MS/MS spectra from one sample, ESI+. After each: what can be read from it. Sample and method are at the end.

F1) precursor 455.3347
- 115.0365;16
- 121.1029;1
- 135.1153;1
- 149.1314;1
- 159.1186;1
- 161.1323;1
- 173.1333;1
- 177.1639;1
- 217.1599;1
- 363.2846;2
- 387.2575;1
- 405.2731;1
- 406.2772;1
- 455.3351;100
Likely formula C24H48O6 ([M+Na]+, ion C24H48NaO6+). Confidence 0.93. Retention 7.5 min.
Peaks: 115.0365 C3H8NaO3+ | 149.1314 C11H17+ | 161.1323 C12H17+ | 177.1639 C13H21+ | 363.2846 C21H40NaO3+ | 455.3351 C24H48NaO6+ (precursor)

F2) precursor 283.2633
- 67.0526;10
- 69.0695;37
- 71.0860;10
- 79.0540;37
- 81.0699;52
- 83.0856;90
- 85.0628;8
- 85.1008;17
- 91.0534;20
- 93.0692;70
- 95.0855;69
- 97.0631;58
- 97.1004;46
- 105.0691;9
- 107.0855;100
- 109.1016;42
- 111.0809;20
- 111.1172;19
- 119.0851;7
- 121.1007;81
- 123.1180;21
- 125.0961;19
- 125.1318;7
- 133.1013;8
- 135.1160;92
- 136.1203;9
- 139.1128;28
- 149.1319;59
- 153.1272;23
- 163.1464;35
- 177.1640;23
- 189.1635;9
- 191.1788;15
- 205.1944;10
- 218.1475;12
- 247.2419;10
Likely formula C18H34O2 ([M+H]+, ion C18H35O2+). Confidence 0.85. Retention 7.4 min.
Peaks: 69.0695 C5H9+ | 71.0860 C5H11+ | 79.0540 C6H7+ | 81.0699 C6H9+ | 83.0856 C6H11+ | 85.1008 C6H13+ | 91.0534 C7H7+ | 93.0692 C7H9+ | 95.0855 C7H11+ | 97.0631 C6H9O+ | 97.1004 C7H13+ | 105.0691 C8H9+ | 107.0855 C8H11+ | 109.1016 C8H13+ | 111.0809 C7H11O+ | 111.1172 C8H15+ | 119.0851 C9H11+ | 121.1007 C9H13+ | 125.0961 C8H13O+ | 125.1318 C9H17+ | 133.1013 C10H13+ | 135.1160 C10H15+ | 149.1319 C11H17+ | 153.1272 C10H17O+ | 205.1944 C15H25+ | 247.2419 C18H31+

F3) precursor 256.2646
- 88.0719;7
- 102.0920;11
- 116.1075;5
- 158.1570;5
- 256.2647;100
Likely formula C16H33NO ([M+H]+, ion C16H34NO+). Confidence 0.93. Retention 8.0 min.
Candidates for C16H33NO [M+H]+, with the chance of each: N-heptylnonanamide, CCCCCCCCC(=O)NCCCCCCC 30% | N-heptyl-7-methyloctanamide, CCCCCCCNC(=O)CCCCCC(C)C 13% | N-dodecylbutanamide, CCCCCCCCCCCCNC(=O)CCC 7% | Palmitamide, CCCCCCCCCCCCCCCC(N)=O 7% | N-tetradecylacetamide, CCCCCCCCCCCCCCNC(C)=O 4% | not listed 39%
Peaks: 102.0920 C5H12NO+ | 116.1075 C6H14NO+ | 256.2647 C16H34NO+ (precursor)

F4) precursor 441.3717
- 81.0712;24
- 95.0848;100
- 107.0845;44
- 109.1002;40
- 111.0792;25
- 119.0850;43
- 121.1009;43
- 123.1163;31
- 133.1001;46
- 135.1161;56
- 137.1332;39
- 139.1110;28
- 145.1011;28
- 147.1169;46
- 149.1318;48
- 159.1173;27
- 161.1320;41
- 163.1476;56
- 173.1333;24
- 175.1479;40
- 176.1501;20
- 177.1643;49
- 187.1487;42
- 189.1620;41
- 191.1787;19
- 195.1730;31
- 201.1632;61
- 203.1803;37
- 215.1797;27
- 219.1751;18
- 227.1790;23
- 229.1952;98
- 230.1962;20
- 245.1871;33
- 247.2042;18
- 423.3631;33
Level 2: Soyaspongenol C | C30H48O2 | [M+H]+ | CC1(C)C=CC2(C)CCC3(C)C(=CCC4C5(C)CCC(O)C(C)(CO)C5CCC43C)C2C1. Retention 7.4 min.
Peaks: 95.0848 C7H11+ | 107.0845 C8H11+ | 109.1002 C8H13+ | 111.0792 C7H11O+ | 119.0850 C9H11+ | 121.1009 C9H13+ | 123.1163 C9H15+ | 133.1001 C10H13+ | 135.1161 C10H15+ | 137.1332 C10H17+ | 145.1011 C11H13+ | 147.1169 C11H15+ | 149.1318 C11H17+ | 159.1173 C12H15+ | 161.1320 C12H17+ | 163.1476 C12H19+ | 173.1333 C13H17+ | 175.1479 C13H19+ | 177.1643 C13H21+ | 187.1487 C14H19+ | 189.1620 C14H21+ | 191.1787 C14H23+ | 201.1632 C15H21+ | 203.1803 C15H23+ | 215.1797 C16H23+ | 219.1751 C15H23O+ | 227.1790 C17H23+ | 229.1952 C17H25+ | 247.2042 C17H27O+ | 423.3631 C30H47O+

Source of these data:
Source: Mus musculus
Instrument: maXis
Preparation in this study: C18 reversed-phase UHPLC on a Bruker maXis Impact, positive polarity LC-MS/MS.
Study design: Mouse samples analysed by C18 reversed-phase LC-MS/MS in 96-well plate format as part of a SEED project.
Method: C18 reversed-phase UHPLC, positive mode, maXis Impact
Data set: SEED - select analysis files
MassIVE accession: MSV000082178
